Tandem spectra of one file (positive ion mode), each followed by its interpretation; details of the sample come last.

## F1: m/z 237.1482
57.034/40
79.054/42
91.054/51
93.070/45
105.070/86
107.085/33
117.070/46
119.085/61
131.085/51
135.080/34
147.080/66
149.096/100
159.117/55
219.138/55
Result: Composition C14H21O3+; not identified further. Confidence 1.00. Energy setting: 27.5.
Peaks: m/z 57.034 C3H5O+ | m/z 79.054 C6H7+ | m/z 91.054 C7H7+ | m/z 93.070 C7H9+ | m/z 105.070 C8H9+ | m/z 107.085 C8H11+ | m/z 117.070 C9H9+ | m/z 119.085 C9H11+ | m/z 131.085 C10H11+ | m/z 135.080 C9H11O+ | m/z 147.080 C10H11O+ loss of C4H10O2 | m/z 149.096 C10H13O+ loss of C4H8O2 | m/z 159.117 C12H15+ loss of C2H6O3 | m/z 219.138 C14H19O2+ loss of H2O

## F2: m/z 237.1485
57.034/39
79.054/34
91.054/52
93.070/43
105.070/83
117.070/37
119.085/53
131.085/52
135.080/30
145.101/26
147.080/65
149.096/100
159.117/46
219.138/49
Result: Composition C14H21O3+; not identified further. Confidence 1.00. Energy setting: 27.5.
Peaks: m/z 57.034 C3H5O+ | m/z 79.054 C6H7+ | m/z 91.054 C7H7+ | m/z 93.070 C7H9+ | m/z 105.070 C8H9+ | m/z 117.070 C9H9+ | m/z 119.085 C9H11+ | m/z 131.085 C10H11+ | m/z 135.080 C9H11O+ | m/z 145.101 C11H13+ loss of C3H8O3 | m/z 147.080 C10H11O+ loss of C4H10O2 | m/z 149.096 C10H13O+ loss of C4H8O2 | m/z 159.117 C12H15+ loss of C2H6O3 | m/z 219.138 C14H19O2+ loss of H2O

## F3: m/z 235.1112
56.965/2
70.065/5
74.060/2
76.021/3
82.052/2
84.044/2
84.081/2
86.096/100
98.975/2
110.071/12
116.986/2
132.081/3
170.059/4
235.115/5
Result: C9H19N2O3S+; most likely C9H18N2O3S as [M+H]+. No structure assigned. Likely class: Carboxylic acids and derivatives. Confidence 0.94. Energy setting: 27.5.
Peaks: m/z 70.065 C4H8N+ | m/z 86.096 C5H12N+

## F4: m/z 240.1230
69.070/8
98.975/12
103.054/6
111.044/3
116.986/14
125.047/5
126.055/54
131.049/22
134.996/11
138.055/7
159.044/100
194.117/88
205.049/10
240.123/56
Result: C12H18NO4+; most likely C12H17NO4 as [M+H]+. No structure assigned. Likely class: Carboxylic acids and derivatives. Confidence 0.95. Energy setting: 27.5.
Peaks: m/z 69.070 C5H9+ | m/z 103.054 C8H7+ | m/z 126.055 C6H8NO2+ | m/z 131.049 C9H7O+ | m/z 138.055 C7H8NO2+ | m/z 159.044 C10H7O2+ loss of C2H11NO2 | m/z 194.117 C11H16NO2+ loss of CH2O2 | m/z 240.123 C12H18NO4+ precursor

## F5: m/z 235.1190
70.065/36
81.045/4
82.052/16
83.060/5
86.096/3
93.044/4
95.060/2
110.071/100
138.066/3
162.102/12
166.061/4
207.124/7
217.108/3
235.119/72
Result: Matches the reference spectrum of Cyclo(his-pro). Formula C11H14N4O2, ion [M+H]+, structure c1nc[nH]c1CC1NC(=O)C2CCCN2C1=O. Energy setting: 27.5.
Peaks: m/z 70.065 C4H8N+ | m/z 81.045 C4H5N2+ | m/z 83.060 C4H7N2+ | m/z 93.044 C5H5N2+ | m/z 95.060 C5H7N2+ | m/z 110.071 C5H8N3+ | m/z 138.066 C6H8N3O+ loss of C5H7NO | m/z 162.102 C9H12N3+ loss of C2H3NO2 | m/z 166.061 C7H8N3O2+ loss of C4H7N | m/z 207.124 C10H15N4O+ loss of CO | m/z 217.108 C11H13N4O+ loss of H2O | m/z 235.119 C11H15N4O2+ precursor

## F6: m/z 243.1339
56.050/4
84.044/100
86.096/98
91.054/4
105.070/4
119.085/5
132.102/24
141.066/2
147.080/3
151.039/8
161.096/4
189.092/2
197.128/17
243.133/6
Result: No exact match. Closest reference: Pyroglutamylvaline, CC(C)C(NC(=O)C1CCC(=O)N1)C(=O)O ([M+H]+ 229.1183), shifted by +14.0157 (+CH2). (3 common, 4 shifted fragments) That gives C11H18N2O4 ([M+H]+). Treat the relationship as a lead only. Energy setting: 27.5.
Peaks: m/z 56.050 C3H6N+ | m/z 84.044 C4H6NO+ | m/z 86.096 C5H12N+ | m/z 119.085 C9H11+ | m/z 132.102 C6H14NO2+ | m/z 197.128 C10H17N2O2+ loss of CH2O2 | m/z 243.133 C11H19N2O4+ precursor

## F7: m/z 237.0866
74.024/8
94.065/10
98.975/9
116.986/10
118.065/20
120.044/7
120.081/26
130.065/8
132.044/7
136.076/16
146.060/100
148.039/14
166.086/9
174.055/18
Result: [M+H]+ of C11H12N2O4. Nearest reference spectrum Formylkynurenine, NC(CC(=O)c1ccccc1NC=O)C(=O)O; the fit is partial, so an isomer is as likely. (Organooxygen compounds). Energy setting: 27.5.
Peaks: m/z 74.024 C2H4NO2+ | m/z 94.065 C6H8N+ | m/z 118.065 C8H8N+ | m/z 120.044 C7H6NO+ | m/z 130.065 C9H8N+ | m/z 132.044 C8H6NO+ | m/z 136.076 C8H10NO+ | m/z 146.060 C9H8NO+ loss of C2H5NO3 | m/z 148.039 C8H6NO2+ loss of C3H7NO2 | m/z 174.055 C10H8NO2+ loss of CH5NO2

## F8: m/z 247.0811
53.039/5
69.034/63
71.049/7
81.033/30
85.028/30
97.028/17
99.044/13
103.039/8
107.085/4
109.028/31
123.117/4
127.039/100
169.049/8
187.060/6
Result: Composition C10H15O7+; not identified further. Confidence 1.00. Energy setting: 27.5.
Peaks: m/z 53.039 C4H5+ | m/z 69.034 C4H5O+ | m/z 71.049 C4H7O+ | m/z 81.033 C5H5O+ | m/z 85.028 C4H5O2+ | m/z 97.028 C5H5O2+ | m/z 99.044 C5H7O2+ | m/z 103.039 C4H7O3+ | m/z 107.085 C8H11+ | m/z 109.028 C6H5O2+ | m/z 127.039 C6H7O3+ | m/z 169.049 C8H9O4+ loss of C2H6O3 | m/z 187.060 C8H11O5+ loss of C2H4O2
Possible structures (probability): CC(=O)OC1C2COC(O2)C(OC(C)=O)C1O as [M+H]+ 9% | cellulose acetate, CC(=O)OCC1OC(O)C(OC(C)=O)C(O)C1O as [M+H-H2O]+ 5% | CC(=O)OC1C2OCC(O2)C(O)C1OC(C)=O as [M+H]+ 4% | CC(=O)OCC1OC(O)(COC(C)=O)C(O)C1O as [M+H-H2O]+ 4% | other 78%

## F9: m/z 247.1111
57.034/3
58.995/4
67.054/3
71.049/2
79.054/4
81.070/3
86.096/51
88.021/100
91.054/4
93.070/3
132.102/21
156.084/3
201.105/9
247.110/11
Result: C10H19N2O3S+; most likely C10H18N2O3S as [M+H]+. No structure assigned. Likely class: Carboxylic acids and derivatives. Confidence 0.98. Energy setting: 27.5.
Peaks: m/z 79.054 C6H7+ | m/z 86.096 C5H12N+ | m/z 88.021 C3H6NS+ | m/z 132.102 C6H14NO2+ | m/z 201.105 C9H17N2OS+ loss of CH2O2 | m/z 247.110 C10H19N2O3S+ precursor
Possible structures for C10H18N2O3S [M+H]+ (probability): 3-methyl-2-(1,3-thiazolidine-4-carbonylamino)pentanoic acid, CCC(C)C(NC(=O)C1CSCN1)C(=O)O 14% | 4-methyl-2-(1,3-thiazolidine-4-carbonylamino)pentanoic acid, CC(C)CC(NC(=O)C1CSCN1)C(=O)O 5% | other 81%

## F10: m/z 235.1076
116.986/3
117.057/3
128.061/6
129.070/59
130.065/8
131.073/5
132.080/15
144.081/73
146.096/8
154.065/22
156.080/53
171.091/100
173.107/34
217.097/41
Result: C12H15N2O3+; most likely C12H14N2O3 as [M+H]+. No structure assigned. Likely class: Carboxylic acids and derivatives. Confidence 0.98. Energy setting: 27.5.
Peaks: m/z 129.070 C10H9+ | m/z 130.065 C9H8N+ | m/z 132.080 C9H10N+ | m/z 144.081 C10H10N+ loss of C2H5NO3 | m/z 146.096 C10H12N+ loss of C2H3NO3 | m/z 154.065 C11H8N+ loss of CH7NO3 | m/z 156.080 C11H10N+ loss of CH5NO3 | m/z 171.091 C11H11N2+ loss of CH2O2 + H2O | m/z 173.107 C11H13N2+ loss of CH2O3 | m/z 217.097 C12H13N2O2+ loss of H2O
Possible structures for C12H14N2O3 [M+H]+ (probability): Cc1[nH]c2ccccc2c1C(O)C(N)C(=O)O (in silico) 8% | NC(CC1=CC(O)Nc2ccccc21)C(=O)O 5% | other 87%

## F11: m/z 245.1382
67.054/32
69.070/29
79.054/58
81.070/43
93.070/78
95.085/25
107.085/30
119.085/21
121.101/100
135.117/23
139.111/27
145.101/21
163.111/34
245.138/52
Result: C12H21O5+; most likely C12H20O5 as [M+H]+. No structure assigned. Confidence 0.91. Energy setting: 27.5.
Peaks: m/z 67.054 C5H7+ | m/z 69.070 C5H9+ | m/z 79.054 C6H7+ | m/z 81.070 C6H9+ | m/z 93.070 C7H9+ | m/z 95.085 C7H11+ | m/z 107.085 C8H11+ | m/z 119.085 C9H11+ | m/z 121.101 C9H13+ | m/z 135.117 C10H15+ | m/z 139.111 C9H15O+ | m/z 145.101 C11H13+ | m/z 163.111 C11H15O+ loss of CH6O4 | m/z 245.138 C12H21O5+ precursor
Possible structures for C12H20O5 [M+H]+ (probability): Pandangolide 1a, CC1CCCCCC(O)C(=O)C(O)CC(=O)O1 9% | 6-[5-(carboxymethyl)oxolan-2-yl]hexanoic acid, O=C(O)CCCCCC1CCC(CC(=O)O)O1 5% | O=C(O)CCCCCCCC1OC(=O)CC1O 3% | other 83%

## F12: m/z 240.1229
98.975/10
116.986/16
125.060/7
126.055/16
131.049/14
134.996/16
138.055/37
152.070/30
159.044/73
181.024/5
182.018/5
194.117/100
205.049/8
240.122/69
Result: C12H18NO4+; most likely C12H17NO4 as [M+H]+. No structure assigned. Confidence 0.94. Energy setting: 27.5.
Peaks: m/z 125.060 C7H9O2+ | m/z 126.055 C6H8NO2+ | m/z 131.049 C9H7O+ | m/z 138.055 C7H8NO2+ | m/z 152.070 C8H10NO2+ loss of C4H8O2 | m/z 159.044 C10H7O2+ loss of C2H11NO2 | m/z 194.117 C11H16NO2+ loss of CH2O2 | m/z 240.122 C12H18NO4+ precursor

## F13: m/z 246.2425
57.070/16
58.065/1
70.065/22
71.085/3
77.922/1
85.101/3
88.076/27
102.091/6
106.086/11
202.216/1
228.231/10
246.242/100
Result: Composition C14H32NO2+; not identified further. Confidence 1.00. Energy setting: 27.5.
Peaks: m/z 57.070 C4H9+ | m/z 71.085 C5H11+ | m/z 85.101 C6H13+ | m/z 228.231 C14H30NO+ loss of H2O | m/z 246.242 C14H32NO2+ precursor

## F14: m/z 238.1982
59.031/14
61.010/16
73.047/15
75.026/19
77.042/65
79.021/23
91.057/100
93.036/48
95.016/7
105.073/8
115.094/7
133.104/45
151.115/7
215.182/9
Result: No annotation. Energy setting: 27.5.

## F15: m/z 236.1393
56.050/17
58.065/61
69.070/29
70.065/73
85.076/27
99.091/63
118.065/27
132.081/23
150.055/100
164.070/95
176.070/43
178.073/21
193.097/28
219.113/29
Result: C12H18N3O2+; most likely C12H17N3O2 as [M+H]+. No structure assigned. Confidence 1.00. Energy setting: 27.5.
Peaks: m/z 56.050 C3H6N+ | m/z 58.065 C3H8N+ | m/z 69.070 C5H9+ | m/z 70.065 C4H8N+ | m/z 85.076 C4H9N2+ | m/z 99.091 C5H11N2+ | m/z 118.065 C8H8N+ | m/z 132.081 C9H10N+ | m/z 150.055 C8H8NO2+ loss of C4H10N2 | m/z 164.070 C9H10NO2+ loss of C3H8N2 | m/z 176.070 C10H10NO2+ loss of C2H8N2 | m/z 178.073 C9H10N2O2+• | m/z 193.097 C10H13N2O2+ loss of C2H5N | m/z 219.113 C12H15N2O2+ loss of NH3

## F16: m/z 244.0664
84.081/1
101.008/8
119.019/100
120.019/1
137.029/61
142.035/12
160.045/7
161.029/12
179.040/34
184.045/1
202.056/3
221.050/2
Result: No annotation. Energy setting: 27.5.

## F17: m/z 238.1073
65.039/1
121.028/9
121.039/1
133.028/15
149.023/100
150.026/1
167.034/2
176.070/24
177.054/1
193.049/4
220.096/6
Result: C12H16NO4+; most likely C12H15NO4 as [M+H]+. No structure assigned. Confidence 0.98. Energy setting: 27.5.
Peaks: m/z 121.028 C7H5O2+ | m/z 133.028 C8H5O2+ | m/z 149.023 C8H5O3+ loss of C4H11NO | m/z 176.070 C10H10NO2+ loss of C2H6O2 | m/z 220.096 C12H14NO3+ loss of H2O
Possible structures for C12H15NO4 [M+H]+ (probability): CN(C)C(=O)c1ccccc1C(=O)OCCO (in silico) 20% | other 80%

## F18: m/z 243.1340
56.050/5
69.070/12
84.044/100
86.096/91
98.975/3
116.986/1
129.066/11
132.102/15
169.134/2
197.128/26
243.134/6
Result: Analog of Pyroglutamylvaline (CC(C)C(NC(=O)C1CCC(=O)N1)C(=O)O); mass difference +14.0157, +CH2. (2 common, 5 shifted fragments) So [M+H]+ of C11H18N2O4. Reads as one more CH2 (methylated form or homolog). The link is tentative. Energy setting: 27.5.
Peaks: m/z 56.050 C3H6N+ | m/z 69.070 C5H9+ | m/z 84.044 C4H6NO+ | m/z 86.096 C5H12N+ | m/z 129.066 C5H9N2O2+ | m/z 132.102 C6H14NO2+ | m/z 169.134 C9H17N2O+ loss of C2H2O3 | m/z 197.128 C10H17N2O2+ loss of CH2O2 | m/z 243.134 C11H19N2O4+ precursor

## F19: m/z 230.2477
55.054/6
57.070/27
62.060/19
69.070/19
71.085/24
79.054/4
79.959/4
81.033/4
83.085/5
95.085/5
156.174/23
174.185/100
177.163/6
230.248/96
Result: C14H32NO+; most likely C14H31NO as [M+H]+. No structure assigned. Likely class: Organonitrogen compounds. Confidence 0.97. Energy setting: 27.5.
Peaks: m/z 55.054 C4H7+ | m/z 57.070 C4H9+ | m/z 62.060 C2H8NO+ | m/z 69.070 C5H9+ | m/z 71.085 C5H11+ | m/z 83.085 C6H11+ | m/z 95.085 C7H11+ | m/z 156.174 C10H22N+ loss of C4H10O | m/z 174.185 C10H24NO+ loss of C4H8 | m/z 230.248 C14H32NO+ precursor

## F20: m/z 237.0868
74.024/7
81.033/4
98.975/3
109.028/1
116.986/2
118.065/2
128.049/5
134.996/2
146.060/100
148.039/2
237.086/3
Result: C11H13N2O4+; most likely C11H12N2O4 as [M+H]+. No structure assigned. Confidence 0.72. Energy setting: 27.5.
Peaks: m/z 74.024 C2H4NO2+ | m/z 128.049 C9H6N+ | m/z 146.060 C9H8NO+ loss of C2H5NO3 | m/z 237.086 C11H13N2O4+ precursor
Possible structures for C11H12N2O4 [M+H]+ (probability): 3-(3-hydroxy-2-oxo-2,3-dihydro-1H-indol-3-yl)-alanine, NC(CC1(O)C(=O)Nc2ccccc21)C(=O)O 21% | Formylkynurenine, NC(CC(=O)c1ccccc1NC=O)C(=O)O 11% | other 68%

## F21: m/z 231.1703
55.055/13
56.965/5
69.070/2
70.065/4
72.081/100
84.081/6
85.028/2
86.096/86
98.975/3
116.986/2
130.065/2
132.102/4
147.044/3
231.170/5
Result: Level 3: C11H22N2O3 | [M+H]+ | ValylIsoleucine or isomer | CCC(C)C(NC(=O)C(N)C(C)C)C(=O)O. Energy setting: 27.5.
Peaks: m/z 55.055 C4H7+ | m/z 70.065 C4H8N+ | m/z 72.081 C4H10N+ | m/z 84.081 C5H10N+ | m/z 86.096 C5H12N+ | m/z 132.102 C6H14NO2+ loss of C5H9NO | m/z 231.170 C11H23N2O3+ precursor

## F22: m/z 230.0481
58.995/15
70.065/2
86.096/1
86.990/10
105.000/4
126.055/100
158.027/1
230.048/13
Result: C9H12NO4S+; most likely C9H11NO4S as [M+H]+. No structure assigned. Likely class: Carboxylic acids and derivatives. Confidence 0.71. Energy setting: 27.5.
Peaks: m/z 58.995 C2H3S+ | m/z 86.990 C3H3OS+ | m/z 126.055 C6H8NO2+ | m/z 230.048 C9H12NO4S+ precursor
Possible structures for C9H11NO4S [M+H]+ (probability): CC1=C(O)C(=O)C2(C)SCC(C(=O)O)N12 18% | other 82%

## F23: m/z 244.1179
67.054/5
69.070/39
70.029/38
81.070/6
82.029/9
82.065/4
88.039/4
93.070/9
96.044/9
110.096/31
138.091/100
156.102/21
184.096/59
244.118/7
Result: C11H18NO5+; most likely C11H17NO5 as [M+H]+. No structure assigned. Confidence 0.84. Energy setting: 27.5.
Peaks: m/z 67.054 C5H7+ | m/z 69.070 C5H9+ | m/z 70.029 C3H4NO+ | m/z 81.070 C6H9+ | m/z 82.029 C4H4NO+ | m/z 82.065 C5H8N+ | m/z 88.039 C3H6NO2+ | m/z 93.070 C7H9+ | m/z 96.044 C5H6NO+ | m/z 110.096 C7H12N+ | m/z 138.091 C8H12NO+ | m/z 156.102 C8H14NO2+ loss of C3H4O3 | m/z 184.096 C9H14NO3+ loss of C2H4O2 | m/z 244.118 C11H18NO5+ precursor

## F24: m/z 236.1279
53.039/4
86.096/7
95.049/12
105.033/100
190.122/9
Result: Composition C13H18NO3+; not identified further. Confidence 1.00. Energy setting: 27.5.
Peaks: m/z 86.096 C5H12N+ | m/z 95.049 C6H7O+ | m/z 105.033 C7H5O+ | m/z 190.122 C12H16NO+ loss of CH2O2

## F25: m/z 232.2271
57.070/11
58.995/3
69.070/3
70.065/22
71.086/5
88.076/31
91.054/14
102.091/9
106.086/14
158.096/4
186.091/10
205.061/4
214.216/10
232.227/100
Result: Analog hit: Lauryldiethanolamine | CCCCCCCCCCCCN(CCO)CCO | [M+H]+ | delta -42.0470 | -C3H6. 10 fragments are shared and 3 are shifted. Likely C13H29NO2, observed as [M+H]+. The formula is firmer than the structure. Energy setting: 27.5.
Peaks: m/z 57.070 C4H9+ | m/z 69.070 C5H9+ | m/z 70.065 C4H8N+ | m/z 71.086 C5H11+ | m/z 88.076 C4H10NO+ | m/z 102.091 C5H12NO+ | m/z 106.086 C4H12NO2+ | m/z 214.216 C13H28NO+ loss of H2O | m/z 232.227 C13H30NO2+ precursor

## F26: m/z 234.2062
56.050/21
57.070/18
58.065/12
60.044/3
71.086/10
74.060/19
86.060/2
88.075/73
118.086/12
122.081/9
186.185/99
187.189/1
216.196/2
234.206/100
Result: Composition C12H28NO3+; not identified further. Likely class: Organonitrogen compounds. Confidence 0.99. Energy setting: 27.5.
Peaks: m/z 56.050 C3H6N+ | m/z 57.070 C4H9+ | m/z 58.065 C3H8N+ | m/z 71.086 C5H11+ | m/z 74.060 C3H8NO+ | m/z 88.075 C4H10NO+ | m/z 118.086 C5H12NO2+ | m/z 122.081 C4H12NO3+ | m/z 186.185 C11H24NO+ loss of CH4O2 | m/z 234.206 C12H28NO3+ precursor

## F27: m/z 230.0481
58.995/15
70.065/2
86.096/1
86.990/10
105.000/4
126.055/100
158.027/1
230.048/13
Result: C9H12NO4S+; most likely C9H11NO4S as [M+H]+. No structure assigned. Likely class: Carboxylic acids and derivatives. Confidence 0.71. Energy setting: 27.5.
Peaks: m/z 58.995 C2H3S+ | m/z 86.990 C3H3OS+ | m/z 126.055 C6H8NO2+ | m/z 230.048 C9H12NO4S+ precursor
Possible structures for C9H11NO4S [M+H]+ (probability): CC1=C(O)C(=O)C2(C)SCC(C(=O)O)N12 18% | other 82%

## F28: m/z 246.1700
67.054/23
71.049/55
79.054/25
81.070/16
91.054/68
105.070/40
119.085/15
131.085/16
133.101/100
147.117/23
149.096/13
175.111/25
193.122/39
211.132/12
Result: Composition C12H24NO4+; not identified further. Confidence 1.00. Energy setting: 27.5.
Peaks: m/z 67.054 C5H7+ | m/z 71.049 C4H7O+ | m/z 79.054 C6H7+ | m/z 81.070 C6H9+ | m/z 91.054 C7H7+ | m/z 105.070 C8H9+ | m/z 119.085 C9H11+ | m/z 131.085 C10H11+ | m/z 133.101 C10H13+ | m/z 147.117 C11H15+ loss of CH9NO4 | m/z 149.096 C10H13O+ loss of C2H11NO3 | m/z 175.111 C12H15O+ loss of H9NO3 | m/z 193.122 C12H17O2+ loss of 2 H2O + NH3 | m/z 211.132 C12H19O3+ loss of H2O + NH3

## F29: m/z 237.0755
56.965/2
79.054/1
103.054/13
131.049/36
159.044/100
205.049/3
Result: Composition C12H13O5+; not identified further. Confidence 0.97. Energy setting: 27.5.
Peaks: m/z 103.054 C8H7+ | m/z 131.049 C9H7O+ | m/z 159.044 C10H7O2+ loss of C2H6O3

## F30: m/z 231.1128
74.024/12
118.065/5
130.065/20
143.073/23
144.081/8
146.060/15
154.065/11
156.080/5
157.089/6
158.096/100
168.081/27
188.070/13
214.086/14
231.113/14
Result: C13H14N2O2, seen as [M+H]+. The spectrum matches Tetrahydroharman-3-carboxylic acid, CC1NC(C(=O)O)Cc2c1[nH]c1ccccc21 (MSI level 2). Energy setting: 27.5.
Peaks: m/z 74.024 C2H4NO2+ | m/z 118.065 C8H8N+ | m/z 130.065 C9H8N+ indolylmethyl (quinolinium) | m/z 143.073 C10H9N+• | m/z 144.081 C10H10N+ loss of C3H5NO2 | m/z 146.060 C9H8NO+ loss of C4H7NO | m/z 154.065 C11H8N+ loss of C2H7NO2 | m/z 156.080 C11H10N+ loss of C2H5NO2 | m/z 158.096 C11H12N+ loss of C2H3NO2 | m/z 168.081 C12H10N+ loss of CH5NO2 | m/z 188.070 C11H10NO2+ loss of C2H5N | m/z 214.086 C13H12NO2+ loss of NH3 | m/z 231.113 C13H15N2O2+ precursor

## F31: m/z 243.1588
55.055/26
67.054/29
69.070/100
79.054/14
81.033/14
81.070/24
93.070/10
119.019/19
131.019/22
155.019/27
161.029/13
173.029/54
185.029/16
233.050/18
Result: Composition C13H23O4+; not identified further. Confidence 0.96. Energy setting: 27.5.
Peaks: m/z 55.055 C4H7+ | m/z 67.054 C5H7+ | m/z 69.070 C5H9+ | m/z 79.054 C6H7+ | m/z 81.033 C5H5O+ | m/z 81.070 C6H9+ | m/z 93.070 C7H9+

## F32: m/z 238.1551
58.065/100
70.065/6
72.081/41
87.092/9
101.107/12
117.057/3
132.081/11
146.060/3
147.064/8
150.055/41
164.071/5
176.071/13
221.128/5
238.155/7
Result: Composition C12H20N3O2+; not identified further. Likely class: Benzene and substituted derivatives. Confidence 0.99. Energy setting: 27.5.
Peaks: m/z 58.065 C3H8N+ | m/z 70.065 C4H8N+ | m/z 72.081 C4H10N+ | m/z 87.092 C4H11N2+ | m/z 101.107 C5H13N2+ | m/z 132.081 C9H10N+ | m/z 150.055 C8H8NO2+ loss of C4H12N2 | m/z 164.071 C9H10NO2+ loss of C3H10N2 | m/z 221.128 C12H17N2O2+ loss of NH3 | m/z 238.155 C12H20N3O2+ precursor

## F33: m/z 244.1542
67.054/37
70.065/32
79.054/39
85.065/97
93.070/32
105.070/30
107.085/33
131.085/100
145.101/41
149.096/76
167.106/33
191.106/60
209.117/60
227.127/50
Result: Composition C12H22NO4+; not identified further. Likely class: Fatty Acyls. Confidence 1.00. Energy setting: 27.5.
Peaks: m/z 67.054 C5H7+ | m/z 79.054 C6H7+ | m/z 85.065 C5H9O+ | m/z 93.070 C7H9+ | m/z 105.070 C8H9+ | m/z 107.085 C8H11+ | m/z 131.085 C10H11+ | m/z 145.101 C11H13+ loss of CH9NO4 | m/z 149.096 C10H13O+ loss of C2H9NO3 | m/z 167.106 C10H15O2+ loss of C2H7NO2 | m/z 191.106 C12H15O2+ loss of 2 H2O + NH3 | m/z 209.117 C12H17O3+ loss of H2O + NH3 | m/z 227.127 C12H19O4+ loss of NH3

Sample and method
Organism listed for the study: Glycine max
Acquired on: Q Exactive
Title: Reference metabolome of Glycine max, several tissues, redundant spectra removed
